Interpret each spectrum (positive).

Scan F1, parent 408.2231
229.1437 (100) <C12H21O4+>; 147.1170 (56) <C11H15+>; 165.1276 (44) <C11H17O+>; 81.0706 (33) <C6H9+>; 123.1171 (19) <C9H15+>; 183.1381 (18) <C11H19O2+>; 105.0703 (16) <C8H9+>; 121.1014 (14) <C9H13+>; 119.0858 (13) <C9H11+>; 211.1331 (13) <C12H19O3+>;
85.0291 (11) <C4H5O2+>; 67.0551 (8) <C5H7+>; 91.0548 (7) <C7H7+>; 69.0707 (7) <C5H9+>; 95.0861 (7) <C7H11+>; 107.0861 (6) <C8H11+>; 193.1222 (6) <C12H17O2+>; 93.0704 (5) <C7H9+>
ID: Ion C18H34NO9+, likely [M+NH4]+ of C18H30O9; structure open. Estimated probability 0.99. CE 27.5.

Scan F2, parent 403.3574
95.0861 (100) <C7H11+>; 109.1016 (76) <C8H13+>; 81.0706 (72) <C6H9+>; 107.0861 (66) <C8H11+>; 93.0705 (57) <C7H9+>; 111.0809 (56) <C7H11O+>; 149.1327 (51) <C11H17+>; 121.1015 (48) <C9H13+>; 403.3581 (47) <C27H47O2+ precursor>; 69.0707 (40) <C5H9+>;
67.0551 (37) <C5H7+>; 135.1171 (36) <C10H15+>; 123.1171 (35) <C9H15+>; 55.0551 (34) <C4H7+>; 385.3467 (34) <C27H45O+ (H2O lost)>; 163.1481 (25) <C12H19+>; 119.0856 (24) <C9H11+>; 105.0705 (22) <C8H9+>
ID: Composition C27H47O2+; not identified further. Estimated probability 1.00. CE 27.5.

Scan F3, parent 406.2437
209.1537 (100) <C13H21O2+>; 167.1432 (24) <C11H19O+>; 151.1118 (24) <C10H15O+>; 83.0862 (17) <C6H11+>; 55.0551 (17) <C4H7+>; 70.0660 (11); 109.1016 (11) <C8H13+>; 259.1112 (9); 83.0498 (8) <C5H7O+>; 81.0705 (5) <C6H9+>;
107.0860 (5) <C8H11+>; 84.0449 (5); 86.0970 (4); 84.0814 (4); 111.0808 (4); 97.1016 (4); 123.1170 (3)
ID: Ion C19H36NO8+, likely [M+NH4]+ of C19H32O8; structure open. Estimated probability 0.95. CE 27.5.

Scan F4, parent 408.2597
211.1694 (100) <C13H23O2+>; 107.0860 (60) <C8H11+>; 163.1483 (58) <C12H19+>; 175.1483 (55) <C13H19+>; 125.0964 (45) <C8H13O+>; 119.0858 (43) <C9H11+>; 135.1168 (37) <C10H15+>; 193.1590 (35) <C13H21O+>; 81.0705 (32) <C6H9+>; 86.0972 (30);
133.1015 (30) <C10H13+>; 93.0704 (27) <C7H9+>; 95.0861 (27) <C7H11+>; 70.0660 (25); 98.9758 (25); 97.0654 (23) <C6H9O+>; 85.0291 (22) <C4H5O2+>; 105.0704 (21) <C8H9+>
ID: Composition C19H38NO8+; not identified further. Estimated probability 0.98. CE 27.5.

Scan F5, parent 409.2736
151.0754 (100) <C9H11O2+>; 191.1067 (29) <C12H15O2+>; 409.2733 (26) <C27H37O3+ precursor>; 95.0861 (18) <C7H11+>; 189.0910 (16) <C12H13O2+>; 93.0704 (15) <C7H9+>; 105.0703 (14) <C8H9+>; 177.0910 (12) <C11H13O2+>; 121.1015 (12) <C9H13+>; 119.0859 (10) <C9H11+>;
123.0808 (9) <C8H11O+>; 81.0706 (9) <C6H9+>; 67.0550 (8) <C5H7+>; 71.0499 (8) <C4H7O+>; 203.1065 (8) <C13H15O2+>; 145.1011 (7) <C11H13+>; 91.0549 (6) <C7H7+>; 135.0806 (6) <C9H11O+>
ID: Composition C27H37O3+; not identified further. Estimated probability 1.00. CE 27.5.

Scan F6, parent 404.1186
154.0498 (100) <C7H8NO3+>; 228.0866 (47) <C10H14NO5+>; 136.0393 (18) <C7H6NO2+>; 404.1173 (7) <C16H22NO11+ precursor>; 210.0761 (6) <C10H12NO4+>; 92.0501 (4)
ID: Composition C16H22NO11+; not identified further. Estimated probability 1.00. CE 27.5.

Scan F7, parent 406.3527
71.0863 (100) <C5H11+>; 85.1018 (100) <C6H13+>; 57.0708 (99) <C4H9+>; 59.0500 (43) <C3H7O+>; 115.0757 (29) <C6H11O2+>; 117.0913 (19) <C6H13O2+>; 95.0862 (15) <C7H11+>; 257.2479 (14) <C16H33O2+>; 99.1174 (14) <C7H15+>; 81.0705 (11) <C6H9+>;
199.2054 (11) <C13H27O+>; 109.1017 (9) <C8H13+>; 69.0706 (9) <C5H9+>; 107.0859 (8) <C8H11+>; 406.3554 (8) <C22H48NO5+ precursor>; 121.1015 (8) <C9H13+>; 83.0862 (7) <C6H11+>; 119.0857 (7) <C9H11+>
ID: Ion C22H48NO5+, likely [M+NH4]+ of C22H44O5; structure open. Estimated probability 0.98. CE 27.5.

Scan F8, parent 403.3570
85.0655 (100) <C5H9O+>; 95.0861 (77) <C7H11+>; 107.0860 (67) <C8H11+>; 81.0705 (64) <C6H9+>; 109.1016 (53) <C8H13+>; 93.0705 (52) <C7H9+>; 69.0707 (46) <C5H9+>; 121.1014 (41) <C9H13+>; 105.0703 (36) <C8H9+>; 135.1169 (36) <C10H15+>;
403.3608 (35) <C27H47O2+ precursor>; 149.1330 (34) <C11H17+>; 55.0551 (33) <C4H7+>; 119.0857 (32) <C9H11+>; 147.1167 (29) <C11H15+>; 67.0550 (29) <C5H7+>; 133.1013 (26) <C10H13+>; 91.0549 (26) <C7H7+>
ID: Composition C27H47O2+; not identified further. Estimated probability 1.00. CE 27.5.

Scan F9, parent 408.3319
57.0708 (100) <C4H9+>; 71.0863 (81) <C5H11+>; 85.1019 (67) <C6H13+>; 59.0500 (29) <C3H7O+>; 87.0447 (15) <C4H7O2+>; 99.1175 (14) <C7H15+>; 103.0394 (13) <C4H7O3+>; 117.0915 (10) <C6H13O2+>; 213.2218 (8) <C14H29O+>; 67.0549 (8) <C5H7+>;
81.0704 (8) <C6H9+>; 70.0940 (7); 95.0861 (6) <C7H11+>; 89.0603 (6); 155.1794 (6) <C11H23+>; 70.0903 (6); 55.0550 (5) <C4H7+>; 113.1328 (5) <C8H17+>
ID: Ion C21H46NO6+, likely [M+NH4]+ of C21H42O6; structure open. Estimated probability 0.94. CE 27.5.

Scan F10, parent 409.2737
105.0703 (100) <C8H9+>; 119.0859 (62) <C9H11+>; 221.1537 (60) <C14H21O2+>; 93.0704 (44) <C7H9+>; 95.0497 (43) <C6H7O+>; 409.2735 (42) <C27H37O3+ precursor>; 147.1169 (38) <C11H15+>; 145.1013 (37) <C11H13+>; 91.0548 (33) <C7H7+>; 165.0913 (31) <C10H13O2+>;
175.1118 (28) <C12H15O+>; 81.0706 (26) <C6H9+>; 95.0861 (25) <C7H11+>; 131.0858 (23) <C10H11+>; 107.0860 (21) <C8H11+>; 55.0551 (21) <C4H7+>; 151.0755 (20) <C9H11O2+>; 157.1012 (20) <C12H13+>
ID: Composition C27H37O3+; not identified further. Estimated probability 0.99. CE 27.5.

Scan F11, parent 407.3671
407.3675 (100) <C30H47+ precursor>; 81.0706 (66) <C6H9+>; 95.0862 (59) <C7H11+>; 109.1016 (48) <C8H13+>; 69.0707 (42) <C5H9+>; 107.0860 (36) <C8H11+>; 119.0860 (33) <C9H11+>; 121.1015 (30) <C9H13+>; 93.0705 (27) <C7H9+>; 105.0703 (27) <C8H9+>;
159.1170 (24) <C12H15+>; 67.0550 (23) <C5H7+>; 135.1172 (21) <C10H15+>; 147.1172 (20) <C11H15+>; 161.1327 (20) <C12H17+>; 145.1010 (20) <C11H13+>; 123.1171 (19) <C9H15+>; 133.1013 (19) <C10H13+>
ID: Composition C30H47+; not identified further. Estimated probability 0.97. CE 27.5.

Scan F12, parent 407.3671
407.3672 (100) <C30H47+ precursor>; 95.0861 (57) <C7H11+>; 81.0706 (36) <C6H9+>; 109.1015 (33) <C8H13+>; 107.0859 (25) <C8H11+>; 257.2263 (25) <C19H29+>; 119.0859 (24) <C9H11+>; 121.1014 (21) <C9H13+>; 67.0550 (19) <C5H7+>; 133.1012 (17) <C10H13+>;
69.0706 (17) <C5H9+>; 93.0704 (17) <C7H9+>; 159.1169 (16) <C12H15+>; 135.1171 (16) <C10H15+>; 203.1796 (16) <C15H23+>; 145.1011 (15) <C11H13+>; 137.1325 (15) <C10H17+>; 269.2265 (14) <C20H29+>
ID: Composition C30H47+; not identified further. Estimated probability 0.97. CE 27.5.

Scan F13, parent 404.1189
136.0394 (100) <C7H6NO2+>; 154.0500 (73) <C7H8NO3+>; 228.0866 (55) <C10H14NO5+>; 97.0653 (17) <C6H9O+>; 76.0223 (10); 179.0487 (8) <C13H7O+>; 141.0183 (7) <C6H5O4+>; 95.0133 (6) <C5H3O2+>; 84.0450 (6) <C4H6NO+>; 210.0758 (5) <C10H12NO4+>;
85.0290 (5) <C4H5O2+>; 108.0450 (4) <C6H6NO+>; 162.0219 (4); 147.0443 (4); 116.0166 (3); 130.0500 (3)
ID: Composition C16H22NO11+; not identified further. Estimated probability 1.00. CE 27.5.

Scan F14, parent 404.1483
97.0653 (100) <C6H9O+>; 76.0223 (89) <C2H6NS+>; 179.0485 (61); 162.0220 (39) <C5H8NO3S+>; 84.0450 (33) <C4H6NO+>; 116.0168 (25) <C4H6NOS+>; 233.0589 (19) <C8H13N2O4S+>; 58.9958 (18) <C2H3S+>; 308.0913 (18) <C10H18N3O6S+ (C6H8O lost)>; 130.0499 (18) <C5H8NO3+>;
144.0114 (11) <C5H6NO2S+>; 142.0319 (11) <C6H8NOS+>; 79.0549 (10) <C6H7+>; 404.1530 (10) <C16H26N3O7S+ precursor>; 84.0814 (7) <C5H10N+>; 69.0705 (6) <C5H9+>; 70.0657 (6) <C4H8N+>; 136.0394 (6) <C7H6NO2+>
ID: Ion C16H26N3O7S+, likely [M+H]+ of C16H25N3O7S; structure open. Estimated probability 0.93. CE 27.5.

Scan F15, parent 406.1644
259.1113 (100) <C11H19N2O3S+>; 84.0450 (26) <C4H6NO+>; 162.0221 (22) <C5H8NO3S+>; 116.0169 (21) <C4H6NOS+>; 76.0223 (21) <C2H6NS+>; 156.0844 (19) <C8H14NS+>; 81.0706 (19) <C6H9+>; 58.9959 (13) <C2H3S+>; 174.0948 (12) <C8H16NOS+>; 98.0969 (11) <C6H12N+>;
156.1021 (11) <C8H14NO2+>; 179.0486 (11); 157.0683 (10) <C8H13OS+>; 144.0114 (8) <C5H6NO2S+>; 130.0501 (7) <C5H8NO3+>; 216.0690 (6) <C9H14NO3S+>; 56.0504 (6) <C3H6N+>; 313.1205 (6)
ID: Ion C16H28N3O7S+, likely [M+H]+ of C16H27N3O7S; structure open. Likely class: Carboxylic acids and derivatives. Estimated probability 0.93. CE 27.5.
Candidates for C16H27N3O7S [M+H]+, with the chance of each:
  CCCC(CC=O)SCC(NC(=O)CCC(N)C(=O)O)C(=O)NCC(=O)O, p=0.30
  none of these, p=0.70

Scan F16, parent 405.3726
405.3732 (100) <C27H49O2+ precursor>; 93.0704 (46) <C7H9+>; 95.0861 (25) <C7H11+>; 111.0809 (24) <C7H11O+>; 139.0754 (22) <C8H11O2+>; 67.0551 (14) <C5H7+>; 153.0911 (13) <C9H13O2+>; 57.0708 (10) <C4H9+>; 71.0864 (9) <C5H11+>; 167.1067 (9) <C10H15O2+>;
91.0547 (8) <C7H7+>; 107.0859 (7) <C8H11+>; 181.1224 (7) <C11H17O2+>; 55.0551 (4) <C4H7+>; 195.1381 (4) <C12H19O2+>; 81.0705 (4) <C6H9+>; 85.1019 (4) <C6H13+>; 209.1532 (4) <C13H21O2+>
ID: The ion is best explained as C27H49O2+. CE 27.5.

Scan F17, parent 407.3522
407.3545 (100) <C26H47O3+ precursor>; 81.0706 (60) <C6H9+>; 95.0861 (51) <C7H11+>; 389.3419 (48) <C26H45O2+ (H2O lost)>; 109.1016 (35) <C8H13+>; 69.0707 (35) <C5H9+>; 123.0444 (31) <C7H7O2+>; 57.0708 (30) <C4H9+>; 107.0861 (26) <C8H11+>; 67.0551 (25) <C5H7+>;
93.0705 (23) <C7H9+>; 119.0859 (23) <C9H11+>; 55.0551 (22) <C4H7+>; 69.0343 (22) <C4H5O+>; 71.0863 (21) <C5H11+>; 121.1015 (19) <C9H13+>; 79.0549 (19) <C6H7+>; 133.1014 (17) <C10H13+>
ID: Composition C26H47O3+; not identified further. Estimated probability 0.99. CE 27.5.

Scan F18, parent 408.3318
57.0708 (100) <C4H9+>; 71.0863 (71) <C5H11+>; 85.1018 (63) <C6H13+>; 73.0292 (32) <C3H5O2+>; 59.0500 (15) <C3H7O+>; 99.1173 (14) <C7H15+>; 213.2212 (7) <C14H29O+>; 89.0603 (7); 95.0860 (6) <C7H11+>; 69.0706 (6) <C5H9+>;
113.1329 (6) <C8H17+>; 133.0858 (5); 155.1795 (5) <C11H23+>; 81.0706 (5) <C6H9+>; 363.3110 (5) <C20H43O5+ (CH3NO lost)>; 97.1015 (5) <C7H13+>; 125.0603 (4) <C7H9O2+>; 107.0861 (4)
ID: Ion C21H46NO6+, likely [M+NH4]+ of C21H42O6; structure open. Estimated probability 0.95. CE 27.5.

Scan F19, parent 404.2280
70.0660 (100); 177.0548 (56) <C10H9O3+>; 123.0444 (43) <C7H7O2+>; 386.1597 (40); 189.1273 (38) <C13H17O+>; 86.0970 (13); 147.0443 (12) <C9H7O2+>; 221.0803 (11) <C12H13O4+>; 137.0710 (11); 329.1003 (11);
207.1381 (11) <C13H19O2+>; 147.1167 (8) <C11H15+>; 84.0813 (8); 85.0291 (8) <C4H5O2+>; 119.0858 (7) <C9H11+>; 242.1752 (7) <C13H24NO3+>; 72.0815 (7); 234.1121 (7)
ID: Composition C19H34NO8+; not identified further. Estimated probability 0.92. CE 27.5.

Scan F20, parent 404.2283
93.0705 (100) <C7H9+>; 151.1119 (89) <C10H15O+>; 133.1015 (44) <C10H13+>; 121.1016 (37) <C9H13+>; 225.1488 (33) <C13H21O3+>; 161.1327 (28) <C12H17+>; 181.1224 (24) <C11H17O2+>; 179.1429 (23) <C12H19O+>; 242.1752 (18) <C13H24NO3+>; 91.0549 (17) <C7H7+>;
119.0860 (14) <C9H11+>; 107.0859 (13) <C8H11+>; 105.0704 (13) <C8H9+>; 111.0446 (12) <C6H7O2+>; 86.0971 (12); 207.1379 (11) <C13H19O2+>; 85.0290 (10) <C4H5O2+>; 55.0551 (9) <C4H7+>
ID: Ion C19H34NO8+, likely [M+NH4]+ of C19H30O8; structure open. Likely class: Prenol lipids. Estimated probability 0.99. CE 27.5.

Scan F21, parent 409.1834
409.1831 (100) <C19H30NaO8+ precursor>; 247.1305 (3) <C13H20NaO3+>; 203.0526 (1) <C6H12NaO6+>; 229.1189 (1)
ID: Ion C19H30NaO8+, likely [M+Na]+ of C19H30O8; structure open. Likely class: Prenol lipids. Estimated probability 0.99. CE 27.5.
Candidates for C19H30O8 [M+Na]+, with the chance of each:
  CC(=O)C=C(O)C1=C(C)CC(OC2OC(CO)C(O)C(O)C2O)CC1(C)C, p=0.13
  CC(=O)CCC1=C(C)C(=O)C(OC2OC(CO)C(O)C(O)C2O)CC1(C)C, p=0.08
  Citroside A, CC(=O)C=C=C1C(C)(C)CC(O)CC1(C)OC1OC(CO)C(O)C(O)C1O, p=0.05
  none of these, p=0.74

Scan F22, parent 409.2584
409.2586 (100) <C23H37O6+ precursor>; 317.2110 (95) <C20H29O3+ (C3H8O3 lost)>; 67.0550 (37) <C5H7+>; 81.0706 (33) <C6H9+>; 95.0497 (32) <C6H7O+>; 79.0549 (30) <C6H7+>; 391.2478 (27) <C23H35O5+ (H2O lost)>; 55.0551 (25) <C4H7+>; 93.0704 (24) <C7H9+>; 91.0548 (19) <C7H7+>;
107.0858 (18) <C8H11+>; 95.0860 (18) <C7H11+>; 97.1016 (16) <C7H13+>; 105.0704 (16) <C8H9+>; 299.2007 (15) <C20H27O2+>; 109.1016 (14) <C8H13+>; 131.0858 (12) <C10H11+>; 145.1012 (12) <C11H13+>
ID: Composition C23H37O6+; not identified further. Estimated probability 0.99. CE 27.5.

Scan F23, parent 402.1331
273.0904 (100) <C11H17N2O4S+>; 127.0214 (67) <C6H7OS+>; 116.0168 (64) <C4H6NOS+>; 170.0635 (58) <C8H12NOS+>; 84.0451 (30) <C4H6NO+>; 162.0220 (25) <C5H8NO3S+>; 95.0497 (16) <C6H7O+>; 144.0116 (16) <C5H6NO2S+>; 99.0268 (16) <C5H7S+>; 227.0851 (15) <C10H15N2O2S+>;
58.9958 (14) <C2H3S+>; 86.9905 (12) <C3H3OS+>; 198.0588 (11) <C9H12NO2S+>; 152.0527 (10) <C8H10NS+>; 130.0502 (10) <C5H8NO3+>; 255.0802 (9) <C11H15N2O3S+>; 88.0220 (8) <C3H6NS+>; 180.0480 (6) <C9H10NOS+>
ID: Ion C16H24N3O7S+, likely [M+H]+ of C16H23N3O7S; structure open. Estimated probability 0.93. CE 27.5.

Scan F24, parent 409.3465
191.1795 (100) <C14H23+>; 107.0859 (78) <C8H11+>; 135.1168 (73) <C10H15+>; 95.0861 (70) <C7H11+>; 81.0706 (56) <C6H9+>; 93.0703 (50) <C7H9+>; 105.0703 (48) <C8H9+>; 119.0859 (46) <C9H11+>; 121.1014 (45) <C9H13+>; 409.3470 (42) <C29H45O+ precursor>;
147.1171 (42) <C11H15+>; 67.0550 (38) <C5H7+>; 109.1017 (37) <C8H13+>; 133.1012 (37) <C10H13+>; 161.1327 (33) <C12H17+>; 159.1165 (32) <C12H15+>; 91.0548 (29) <C7H7+>; 189.1643 (28) <C14H21+>
ID: Composition C29H45O+; not identified further. Estimated probability 1.00. CE 27.5.

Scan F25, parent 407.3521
137.0599 (100) <C8H9O2+>; 69.0707 (98) <C5H9+>; 95.0861 (92) <C7H11+>; 81.0706 (90) <C6H9+>; 57.0708 (68) <C4H9+>; 125.0600 (66) <C7H9O2+>; 83.0863 (57) <C6H11+>; 389.3414 (57) <C26H45O2+ (H2O lost)>; 71.0864 (54) <C5H11+>; 55.0551 (53) <C4H7+>;
109.1017 (52) <C8H13+>; 107.0860 (43) <C8H11+>; 97.1018 (40) <C7H13+>; 93.0704 (39) <C7H9+>; 121.1015 (39) <C9H13+>; 67.0552 (37) <C5H7+>; 193.1225 (36) <C12H17O2+>; 179.1069 (32) <C11H15O2+>
ID: Composition C26H47O3+; not identified further. Estimated probability 1.00. CE 27.5.

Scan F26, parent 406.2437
107.0859 (100) <C8H11+>; 179.1430 (74) <C12H19O+>; 81.0705 (44) <C6H9+>; 191.1432 (34) <C13H19O+>; 209.1537 (34) <C13H21O2+>; 79.0549 (28) <C6H7+>; 121.1015 (27) <C9H13+>; 259.1109 (18); 93.0704 (18) <C7H9+>; 163.1481 (17) <C12H19+>;
95.0862 (16) <C7H11+>; 70.0660 (16); 85.0289 (11) <C4H5O2+>; 69.0706 (9) <C5H9+>; 161.1324 (9) <C12H17+>; 135.1167 (9) <C10H15+>; 105.0704 (8) <C8H9+>; 84.0449 (8)
ID: Ion C19H36NO8+, likely [M+NH4]+ of C19H32O8; structure open. Estimated probability 0.98. CE 27.5.

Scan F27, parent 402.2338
59.0500 (100) <C3H7O+>; 223.1541 (99) <C10H23O5+>; 154.0863 (86) <C8H12NO2+>; 70.0659 (35); 89.0604 (30) <C4H9O2+>; 107.0708 (27) <C4H11O3+>; 86.0971 (25); 117.0913 (23) <C6H13O2+>; 84.0815 (16); 76.0401 (16);
85.0290 (16) <C4H5O2+>; 256.0643 (14); 129.1022 (10); 165.1122 (10) <C7H17O4+>; 177.0543 (9) <C10H9O3+>; 72.0814 (9); 84.0449 (8); 123.0439 (8) <C7H7O2+>
ID: Composition C16H36NO10+; not identified further. Estimated probability 0.95. CE 27.5.

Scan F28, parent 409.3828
409.3829 (100) <C30H49+ precursor>; 95.0861 (92) <C7H11+>; 81.0705 (87) <C6H9+>; 109.1015 (70) <C8H13+>; 107.0859 (61) <C8H11+>; 69.0707 (61) <C5H9+>; 121.1014 (47) <C9H13+>; 93.0704 (45) <C7H9+>; 123.1170 (39) <C9H15+>; 119.0857 (36) <C9H11+>;
67.0551 (34) <C5H7+>; 135.1169 (31) <C10H15+>; 133.1012 (31) <C10H13+>; 105.0703 (30) <C8H9+>; 149.1327 (29) <C11H17+>; 147.1172 (29) <C11H15+>; 55.0551 (29) <C4H7+>; 83.0862 (25) <C6H11+>
ID: Composition C30H49+; not identified further. Estimated probability 1.00. CE 27.5.

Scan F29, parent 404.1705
70.0660 (100) <C4H8N+>; 177.0548 (55) <C10H9O3+>; 386.1601 (50) <C21H24NO6+ (H2O lost)>; 123.0444 (36) <C7H7O2+>; 156.1021 (21) <C8H14NO2+>; 221.0810 (19) <C12H13O4+>; 404.1708 (11) <C21H26NO7+ precursor>; 329.1023 (11) <C18H17O6+ (C3H9NO lost)>; 147.0441 (10) <C9H7O2+>; 234.1124 (8) <C13H16NO3+>;
165.0549 (6) <C9H9O3+>; 207.0656 (4) <C11H11O4+>; 138.0916 (4) <C8H12NO+>; 151.0395 (4) <C8H7O3+>; 149.0599 (4); 179.0699 (4)
ID: Ion C21H26NO7+, likely [M+H]+ of C21H25NO7; structure open. Estimated probability 0.96. CE 27.5.

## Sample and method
Study organism: Tamarindus indica
Instrument: Q Exactive
Study: Reference metabolome of Tamarindus indica, several tissues, redundant spectra removed
